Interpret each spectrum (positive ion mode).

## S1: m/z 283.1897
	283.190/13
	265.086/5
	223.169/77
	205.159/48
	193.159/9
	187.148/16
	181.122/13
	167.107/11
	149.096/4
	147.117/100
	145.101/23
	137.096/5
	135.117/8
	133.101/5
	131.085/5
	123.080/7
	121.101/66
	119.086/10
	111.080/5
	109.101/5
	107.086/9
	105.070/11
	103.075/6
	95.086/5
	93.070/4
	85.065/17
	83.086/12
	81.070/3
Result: Likely formula C16H26O4 ([M+H]+, ion C16H27O4+). RT 497 s.
Fragment ions: 83.086 = C6H11+; 85.065 = C5H9O+; 93.070 = C7H9+; 95.086 = C7H11+; 103.075 = C5H11O2+; 105.070 = C8H9+; 107.086 = C8H11+; 109.101 = C8H13+; 111.080 = C7H11O+; 119.086 = C9H11+; 121.101 = C9H13+; 123.080 = C8H11O+; 131.085 = C10H11+; 135.117 = C10H15+; 137.096 = C9H13O+; 147.117 = C11H15+; 149.096 = C10H13O+; 167.107 = C10H15O2+; 181.122 = C11H17O2+; 187.148 = C14H19+ (C2H8O4 lost); 193.159 = C13H21O+ (C3H6O3 lost); 205.159 = C14H21O+ (C2H6O3 lost); 223.169 = C14H23O2+ (C2H4O2 lost); 283.190 = precursor

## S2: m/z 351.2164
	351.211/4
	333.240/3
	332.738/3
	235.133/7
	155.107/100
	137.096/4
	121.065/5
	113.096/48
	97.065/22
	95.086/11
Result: Composition C20H31O5+; not identified further. RT 508 s.
Fragment ions: 95.086 = C7H11+; 97.065 = C6H9O+; 113.096 = C7H13O+; 121.065 = C8H9O+; 155.107 = C9H15O2+; 235.133 = C14H19O3+

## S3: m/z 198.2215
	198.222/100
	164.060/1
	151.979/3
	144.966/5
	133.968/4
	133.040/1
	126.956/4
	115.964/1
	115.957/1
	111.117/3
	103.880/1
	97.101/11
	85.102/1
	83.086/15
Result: Composition C13H28N+; not identified further. RT 513 s.
Fragment ions: 83.086 = C6H11+; 85.102 = C6H13+; 97.101 = C7H13+; 111.117 = C8H15+ (C5H13N lost); 198.222 = precursor

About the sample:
Source given for the study: environmental samples
Instrument: Q Exactive
Extract: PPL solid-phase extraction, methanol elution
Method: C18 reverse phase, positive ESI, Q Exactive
Latitude and longitude as deposited: 34.85 N, 121.59 W
Material: seawater dissolved organic matter
Study: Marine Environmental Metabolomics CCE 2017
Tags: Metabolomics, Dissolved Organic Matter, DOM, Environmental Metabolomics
